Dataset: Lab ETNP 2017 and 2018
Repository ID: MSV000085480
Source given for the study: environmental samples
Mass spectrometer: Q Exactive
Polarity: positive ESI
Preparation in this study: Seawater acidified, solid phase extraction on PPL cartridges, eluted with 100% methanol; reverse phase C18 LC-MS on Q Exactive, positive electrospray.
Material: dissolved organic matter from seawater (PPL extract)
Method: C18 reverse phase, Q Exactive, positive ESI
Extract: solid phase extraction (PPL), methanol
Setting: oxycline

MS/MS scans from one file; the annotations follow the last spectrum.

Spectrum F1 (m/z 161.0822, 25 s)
161.0823: 100.0 "C8H9N4+ precursor"; 144.0560: 2.6; 136.0505: 5.0; 134.0713: 17.9 "C7H8N3+"; 121.0635: 24.3 "C6H7N3+•"; 120.0557: 97.2 "C6H6N3+"; 119.0604: 19.6 "C7H7N2+"; 111.0553: 10.7; 110.0602: 3.0; 108.0556: 6.5 "C5H6N3+"; 107.0603: 5.4 "C6H7N2+"; 105.0448: 3.0; 96.0444: 24.7; 95.0604: 18.1 "C5H7N2+"; 94.0528: 3.5; 94.0399: 3.4; 93.0448: 59.2 "C5H5N2+"; 92.0495: 9.1 "C6H6N+"; 80.0497: 3.5; 79.0417: 2.1; 79.0293: 11.1 "C4H3N2+"; 78.0341: 2.9
Spectrum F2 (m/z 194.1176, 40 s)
194.1175: 100.0 "C11H16NO2+ precursor"; 189.0551: 3.9; 176.1426: 1.2; 176.1066: 3.8 "C11H14NO+"; 171.0443: 17.1; 170.9731: 3.8; 170.9576: 1.2; 165.0912: 1.3; 162.0911: 1.4; 161.0600: 5.8; 143.0494: 8.6; 142.9780: 1.9; 141.9704: 2.0; 135.0440: 49.2 "C8H7O2+"; 134.0965: 1.2; 130.0166: 3.5; 107.0491: 4.1 "C7H7O+"
Spectrum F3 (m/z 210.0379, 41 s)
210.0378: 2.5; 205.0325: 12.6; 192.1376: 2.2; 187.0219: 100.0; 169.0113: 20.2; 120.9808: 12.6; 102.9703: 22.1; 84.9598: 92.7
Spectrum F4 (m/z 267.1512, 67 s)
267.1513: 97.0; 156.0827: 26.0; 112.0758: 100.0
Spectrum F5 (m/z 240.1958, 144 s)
240.1958: 100.0 "C14H26NO2+ precursor"; 222.1852: 2.8 "C14H24NO+"; 222.1492: 3.1; 204.1380: 1.3; 182.1540: 52.5 "C11H20NO+"
Spectrum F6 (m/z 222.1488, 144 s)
222.1490: 100.0 "C13H20NO2+ precursor"; 205.1212: 0.9; 204.1381: 10.6 "C13H18NO+"; 204.1019: 1.5; 186.1275: 1.6 "C13H16N+"; 178.1217: 0.6; 177.1273: 2.3 "C12H17O+"; 176.1426: 1.0 "C12H18N+"; 176.1069: 0.6 "C11H14NO+"; 164.1072: 1.6 "C10H14NO+"; 163.1116: 1.2 "C11H15O+"; 162.1278: 1.7 "C11H16N+"; 159.1166: 1.0 "C12H15+"; 148.1120: 0.7 "C10H14N+"; 146.0973: 0.7 "C10H12N+"; 135.1167: 1.7 "C10H15+"; 119.0491: 0.6 "C8H7O+"; 108.0807: 0.8 "C7H10N+"; 98.0960: 0.7 "C6H12N+"; 96.0807: 1.0 "C6H10N+"; 91.0541: 0.6 "C7H7+"; 84.9596: 0.9
Spectrum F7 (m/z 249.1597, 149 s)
249.1607: 33.3 "C14H21N2O2+ precursor"; 231.1494: 100.0 "C14H19N2O+"; 231.1123: 2.9; 231.0763: 2.2; 214.1231: 5.8 "C14H16NO+"; 203.1551: 2.1; 203.1199: 3.1; 188.1439: 4.0 "C13H18N+"; 186.1280: 3.0
Spectrum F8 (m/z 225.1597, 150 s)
225.1596: 100.0 "C12H21N2O2+ precursor"; 208.1332: 1.2 "C12H18NO2+"; 207.1505: 5.0; 197.1649: 7.3 "C11H21N2O+"; 193.0979: 1.9; 182.1529: 1.1; 181.1334: 16.2 "C10H17N2O+"; 179.1542: 3.0 "C11H19N2+"; 169.1334: 8.7 "C9H17N2O+"; 161.0959: 1.4 "C11H13O+"; 152.1070: 11.6 "C9H14NO+"; 124.1119: 2.4 "C8H14N+"; 114.1278: 8.6 "C7H16N+"; 113.9637: 1.3; 109.1014: 1.4 "C8H13+"; 109.0647: 2.0 "C7H9O+"; 107.0856: 1.2 "C8H11+"; 96.0806: 10.6 "C6H10N+"; 96.0442: 2.2 "C5H6NO+"; 95.0854: 1.2 "C7H11+"; 90.9766: 1.7; 84.0444: 1.7 "C4H6NO+"
Spectrum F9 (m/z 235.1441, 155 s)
235.1443: 100.0 "C13H19N2O2+ precursor"; 218.1173: 1.3 "C13H16NO2+"; 217.1346: 12.1 "C13H17N2O+"; 217.0971: 2.9; 203.0818: 1.1; 202.1095: 1.2; 191.1179: 15.5 "C11H15N2O+"; 190.1227: 2.1 "C12H16NO+"; 189.1261: 0.9; 176.1068: 2.9 "C11H14NO+"; 175.1240: 1.2; 175.1103: 1.0; 173.1081: 1.0 "C11H13N2+"; 170.9576: 3.8; 164.0949: 1.0; 163.1231: 0.8 "C10H15N2+"; 159.0917: 1.8 "C10H11N2+"; 158.0603: 1.6 "C10H8NO+"; 152.9472: 1.6; 148.1120: 0.9 "C10H14N+"; 133.1012: 1.2 "C10H13+"; 105.0698: 0.8 "C8H9+"
Spectrum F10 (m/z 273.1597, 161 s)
273.1596: 100.0 "C16H21N2O2+ precursor"; 256.1325: 2.8; 255.1493: 80.3 "C16H19N2O+"; 244.1203: 3.4; 240.1258: 53.9 "C15H16N2O+•"; 239.1177: 3.3 "C15H15N2O+"; 227.1537: 2.3; 227.1185: 7.3 "C14H15N2O+"; 226.1100: 43.2 "C14H14N2O+•"; 225.1024: 5.1 "C14H13N2O+"; 197.1067: 2.5
Spectrum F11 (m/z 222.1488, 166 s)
222.1484: 100.0 "C13H20NO2+ precursor"; 204.1384: 20.5 "C13H18NO+"; 204.1008: 2.5; 190.0853: 3.2; 186.1271: 2.1 "C13H16N+"; 177.1271: 1.4 "C12H17O+"; 176.1430: 2.5 "C12H18N+"; 176.1059: 2.0; 166.0856: 2.9 "C9H12NO2+"; 162.1274: 1.6 "C11H16N+"; 162.0908: 1.8 "C10H12NO+"; 161.1321: 1.2 "C12H17+"; 157.9728: 1.4; 150.0914: 3.9 "C9H12NO+"; 144.0804: 2.6 "C10H10N+"; 138.0905: 1.4 "C8H12NO+"; 134.0959: 1.5 "C9H12N+"; 121.1012: 1.5 "C9H13+"; 119.0858: 1.6 "C9H11+"; 119.0489: 1.3 "C8H7O+"; 108.0806: 2.4 "C7H10N+"; 98.0963: 1.6 "C6H12N+"
Spectrum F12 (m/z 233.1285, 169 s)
233.1285: 100.0 "C13H17N2O2+ precursor"; 216.1387: 2.3; 216.1023: 2.8 "C13H14NO2+"; 215.1187: 7.0 "C13H15N2O+"; 205.1341: 4.0 "C12H17N2O+"; 201.1024: 1.0 "C12H13N2O+"; 191.1180: 19.4 "C11H15N2O+"; 191.0816: 1.3 "C10H11N2O2+"; 190.1100: 1.5; 188.1427: 1.9; 188.1072: 2.0 "C12H14NO+"; 188.0033: 3.7; 187.1105: 1.4; 174.1278: 2.0 "C12H16N+"; 174.0916: 1.0 "C11H12NO+"; 173.0956: 1.7 "C12H13O+"; 172.0995: 1.2; 167.1118: 0.9; 159.1172: 1.3 "C12H15+"; 145.1004: 0.8 "C11H13+"; 136.0757: 0.9 "C8H10NO+"; 91.0544: 1.0 "C7H7+"
Spectrum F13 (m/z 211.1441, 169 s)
211.1440: 58.3 "C11H19N2O2+ precursor"; 194.1171: 8.7 "C11H16NO2+"; 193.1337: 37.6 "C11H17N2O+"; 165.0913: 2.1; 151.0753: 2.6; 126.0915: 4.4 "C7H12NO+"; 112.0759: 2.3; 100.0757: 10.0 "C5H10NO+"; 84.0809: 100.0 "C5H10N+"; 82.0652: 2.9; 80.9479: 3.8
Spectrum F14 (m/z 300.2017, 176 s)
283.1752: 46.2 "C12H27O7+"; 239.1492: 3.0; 195.1224: 3.5; 177.1123: 18.3; 133.0859: 60.4 "C6H13O3+"; 107.0704: 3.5; 89.0597: 100.0 "C4H9O2+"; 87.0441: 2.2
Spectrum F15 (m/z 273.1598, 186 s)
273.1604: 100.0 "C16H21N2O2+ precursor"; 256.1359: 1.4; 255.1764: 2.3; 255.1494: 43.8 "C16H19N2O+"; 255.1211: 2.2; 255.1108: 1.7; 240.1258: 22.5 "C15H16N2O+•"; 227.1185: 2.5 "C14H15N2O+"; 226.1100: 18.9 "C14H14N2O+•"; 225.1018: 2.1 "C14H13N2O+"; 197.1071: 1.2; 158.0965: 1.2; 154.1230: 1.7; 150.0914: 1.2; 114.1274: 2.0 "C7H16N+"; 105.0702: 1.8 "C8H9+"; 98.0601: 1.6; 83.0496: 1.1
Spectrum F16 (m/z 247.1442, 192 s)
247.1441: 100.0 "C14H19N2O2+ precursor"; 230.1171: 3.5 "C14H16NO2+"; 229.1339: 19.1 "C14H17N2O+"; 229.0970: 1.6; 219.1490: 2.2 "C13H19N2O+"; 212.1078: 1.1 "C14H14NO+"; 211.1234: 7.4 "C14H15N2+"; 205.1349: 1.1; 205.0969: 1.5 "C11H13N2O2+"; 203.1177: 0.9 "C12H15N2O+"; 202.1226: 2.1 "C13H16NO+"; 191.0812: 6.2 "C10H11N2O2+"; 189.1035: 0.9; 188.1071: 1.7 "C12H14NO+"; 187.1110: 1.4 "C13H15O+"; 185.1070: 1.3 "C12H13N2+"; 184.1126: 0.9 "C13H14N+"; 182.9561: 1.0; 158.0843: 1.0; 148.0743: 0.9; 137.0711: 2.1 "C7H9N2O+"; 124.0870: 1.7
Spectrum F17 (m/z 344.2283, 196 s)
344.2260: 7.8 "C14H34NO8+ precursor"; 327.2016: 38.3 "C14H31O8+"; 327.1707: 2.2; 326.1899: 3.3; 283.1759: 5.1 "C12H27O7+"; 239.1479: 2.6; 221.1383: 3.0; 177.1124: 14.9 "C8H17O4+"; 133.0860: 70.7 "C6H13O3+"; 131.0706: 2.0; 107.0705: 2.1; 89.0598: 100.0 "C4H9O2+"; 87.0443: 2.8
Spectrum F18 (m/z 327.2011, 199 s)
309.1326: 25.5; 295.1157: 7.1; 280.9370: 8.8; 264.1258: 8.4; 262.9280: 10.0; 220.8913: 6.9; 202.8512: 6.3; 179.1068: 6.4 "C11H15O2+"; 177.1118: 10.8 "C8H17O4+"; 176.8682: 6.9; 163.0759: 6.9 "C10H11O2+"; 133.0857: 61.4 "C6H13O3+"; 89.0597: 100.0 "C4H9O2+"; 87.0444: 6.6 "C4H7O2+"
Spectrum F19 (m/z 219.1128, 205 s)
219.1130: 100.0 "C12H15N2O2+ precursor"; 202.1228: 2.9; 202.0861: 1.0; 201.1388: 1.8; 201.1022: 24.8 "C12H13N2O+"; 191.1548: 6.0; 177.0896: 0.7; 174.1274: 1.0; 174.0908: 1.1 "C11H12NO+"; 173.1075: 3.6 "C11H13N2+"; 173.0962: 0.9; 172.9532: 0.8; 161.0958: 0.8; 160.0990: 0.6; 160.0761: 0.6; 159.1170: 0.7; 159.0920: 1.9 "C10H11N2+"; 145.1008: 1.0 "C11H13+"; 145.0654: 0.8; 131.0858: 1.0; 105.0698: 0.7; 91.0540: 0.6
Spectrum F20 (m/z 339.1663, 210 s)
322.1397: 100.0 "C15H20N3O5+"; 321.1312: 4.5; 307.1774: 3.9; 296.1604: 6.3 "C14H22N3O4+"; 278.1506: 7.2 "C14H20N3O3+"; 188.0818: 20.3 "C10H10N3O+"; 162.1028: 7.5 "C9H12N3+"
Spectrum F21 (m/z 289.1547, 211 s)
289.1549: 100.0 "C16H21N2O3+ precursor"; 272.1297: 2.0; 271.1444: 11.7 "C16H19N2O2+"; 257.1288: 2.3; 253.1323: 2.7; 246.1475: 6.8; 243.1487: 4.2 "C15H19N2O+"; 237.9084: 2.0; 228.1379: 7.7 "C15H18NO+"; 225.1257: 1.9; 220.9342: 15.2; 202.1591: 3.6 "C14H20N+"; 200.1434: 3.3; 166.0866: 2.4; 150.0913: 83.3 "C9H12NO+"; 145.1019: 2.4; 140.0707: 2.4; 124.0757: 15.4 "C7H10NO+"; 122.0599: 2.7; 96.0806: 6.1 "C6H10N+"; 96.0445: 2.2; 90.9767: 47.4
Spectrum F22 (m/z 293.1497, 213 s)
293.1508: 89.9 "C15H21N2O4+ precursor"; 276.1248: 5.9; 275.1766: 8.3; 275.1360: 14.7; 261.1234: 100.0 "C14H17N2O3+"; 248.1275: 6.1 "C14H18NO3+"; 218.1180: 19.0 "C13H16NO2+"; 218.1022: 6.8; 217.1099: 31.2 "C13H15NO2+•"; 216.1020: 40.1 "C13H14NO2+"; 200.1070: 11.1 "C13H14NO+"; 188.1074: 3.7; 187.1115: 4.8 "C13H15O+"; 176.1072: 4.0 "C11H14NO+"; 175.0991: 3.5; 173.0958: 4.4 "C12H13O+"; 152.0710: 11.1 "C8H10NO2+"; 142.0862: 21.3 "C7H12NO2+"; 134.0599: 4.0 "C8H8NO+"; 131.0854: 3.8; 123.0794: 5.0; 122.0714: 6.5
Spectrum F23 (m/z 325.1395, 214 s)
307.1278: 17.0 "C15H19N2O5+"; 294.1699: 4.2; 290.1031: 4.7 "C15H16NO5+"; 289.1163: 5.2; 272.0921: 3.7; 261.1484: 3.7; 238.1077: 27.1 "C12H16NO4+"; 221.0812: 31.0 "C12H13O4+"; 220.0970: 7.3 "C12H14NO3+"; 219.1017: 4.5 "C13H15O3+"; 188.0550: 7.7 "C7H10NO5+"; 178.0862: 17.6 "C10H12NO2+"; 176.1071: 7.0 "C11H14NO+"; 174.0915: 22.8 "C11H12NO+"; 170.0443: 4.6 "C7H8NO4+"; 168.0658: 6.4 "C8H10NO3+"; 152.0346: 5.5 "C7H6NO3+"; 150.0916: 4.1 "C9H12NO+"; 138.0914: 100.0 "C8H12NO+"; 133.0644: 3.6; 100.0394: 12.7 "C4H6NO2+"; 93.0697: 3.7
Spectrum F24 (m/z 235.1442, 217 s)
235.1443: 56.9 "C13H19N2O2+ precursor"; 217.1341: 9.0 "C13H17N2O+"; 203.1178: 100.0 "C12H15N2O+"; 190.1227: 3.7; 189.1270: 2.2; 188.0945: 3.1; 175.1231: 3.2; 175.1103: 2.3; 175.0870: 3.2; 170.9574: 3.4; 152.0706: 3.3; 147.0806: 2.2; 146.0836: 4.4; 124.0753: 6.0 "C7H10NO+"; 119.0855: 2.6; 84.0809: 20.1 "C5H10N+"
Spectrum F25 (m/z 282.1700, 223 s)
282.1705: 100.0 "C15H24NO4+ precursor"; 264.1599: 25.8 "C15H22NO3+"; 264.1235: 5.0; 247.1325: 12.8 "C15H19O3+"; 246.1485: 12.9 "C15H20NO2+"; 229.1227: 10.2 "C15H17O2+"; 228.1387: 5.6 "C15H18NO+"; 205.1228: 8.5 "C13H17O2+"; 177.0912: 5.2 "C11H13O2+"; 164.1070: 12.2 "C10H14NO+"; 161.0962: 6.8 "C11H13O+"; 153.0912: 8.3 "C9H13O2+"; 149.0960: 8.1 "C10H13O+"; 147.0804: 5.7 "C10H11O+"; 146.0965: 5.1 "C10H12N+"; 123.0806: 5.5 "C8H11O+"; 111.0806: 19.3 "C7H11O+"; 110.0603: 5.0 "C6H8NO+"; 109.0648: 7.4 "C7H9O+"; 107.0857: 11.5 "C8H11+"; 96.0445: 6.2 "C5H6NO+"; 85.0284: 7.6 "C4H5O2+"

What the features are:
F1 (161.0822): The ion is C8H9N4+.
F2 (194.1176): The ion is C11H16NO2+.
F3 (210.0379): No annotation.
F4 (267.1512): Unassigned.
F5 (240.1958): Likely formula C14H25NO2 ([M+H]+, ion C14H26NO2+).
F6 (222.1488): The ion is C13H20NO2+.
F7 (249.1597): Likely formula C14H20N2O2 ([M+H]+, ion C14H21N2O2+).
F8 (225.1597): Likely formula C12H20N2O2 ([M+H]+, ion C12H21N2O2+).
F9 (235.1441): The ion is C13H19N2O2+.
F10 (273.1597): Likely formula C16H20N2O2 ([M+H]+, ion C16H21N2O2+).
F11 (222.1488): The ion is C13H20NO2+.
F12 (233.1285): Likely formula C13H16N2O2 ([M+H]+, ion C13H17N2O2+).
Chance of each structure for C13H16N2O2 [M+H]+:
  COc1ccc2c(c1)NC1(C)CCCC(=O)N21 0.10
  COc1ccc2c(c1)NC(=O)CC1CCCN21 0.05
  CC12C=C(C#N)C(=O)C(C)(C)C1CC(=O)NC2 0.05
  something else 0.80
F13 (211.1441): Likely formula C11H18N2O2 ([M+H]+, ion C11H19N2O2+).
F14 (300.2017): C12H26O7, seen as [M+NH4]+; assigned to Hexaethylene glycol, OCCOCCOCCOCCOCCOCCO. Likely class: Organooxygen compounds.
Chance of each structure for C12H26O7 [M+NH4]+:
  Hexaethylene glycol, OCCOCCOCCOCCOCCOCCO 0.95
  something else 0.05
F15 (273.1598): Likely formula C16H20N2O2 ([M+H]+, ion C16H21N2O2+).
F16 (247.1442): The ion is C14H19N2O2+.
F17 (344.2283): C14H30O8, seen as [M+NH4]+; assigned to heptaethylene glycol, OCCOCCOCCOCCOCCOCCOCCO.
Chance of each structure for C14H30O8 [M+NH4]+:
  heptaethylene glycol, OCCOCCOCCOCCOCCOCCOCCO 0.96
  something else 0.04
F18 (327.2011): C14H30O8, seen as [M+H]+; assigned to heptaethylene glycol, OCCOCCOCCOCCOCCOCCOCCO.
Chance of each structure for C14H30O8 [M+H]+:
  heptaethylene glycol, OCCOCCOCCOCCOCCOCCOCCO 0.93
  something else 0.07
F19 (219.1128): Likely formula C12H14N2O2 ([M+H]+, ion C12H15N2O2+).
F20 (339.1663): Likely formula C15H22N4O5 ([M+H]+, ion C15H23N4O5+).
Chance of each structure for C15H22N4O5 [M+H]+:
  Cc1cc2nc(NC(N)=O)n(CC(O)C(O)C(O)CO)c2cc1C (in silico) 0.14
  something else 0.86
F21 (289.1547): The ion is C16H21N2O3+.
F22 (293.1497): Likely formula C15H20N2O4 ([M+H]+, ion C15H21N2O4+).
F23 (325.1395): The ion is C15H21N2O6+.
F24 (235.1442): Likely formula C13H18N2O2 ([M+H]+, ion C13H19N2O2+).
F25 (282.1700): The ion is C15H24NO4+.
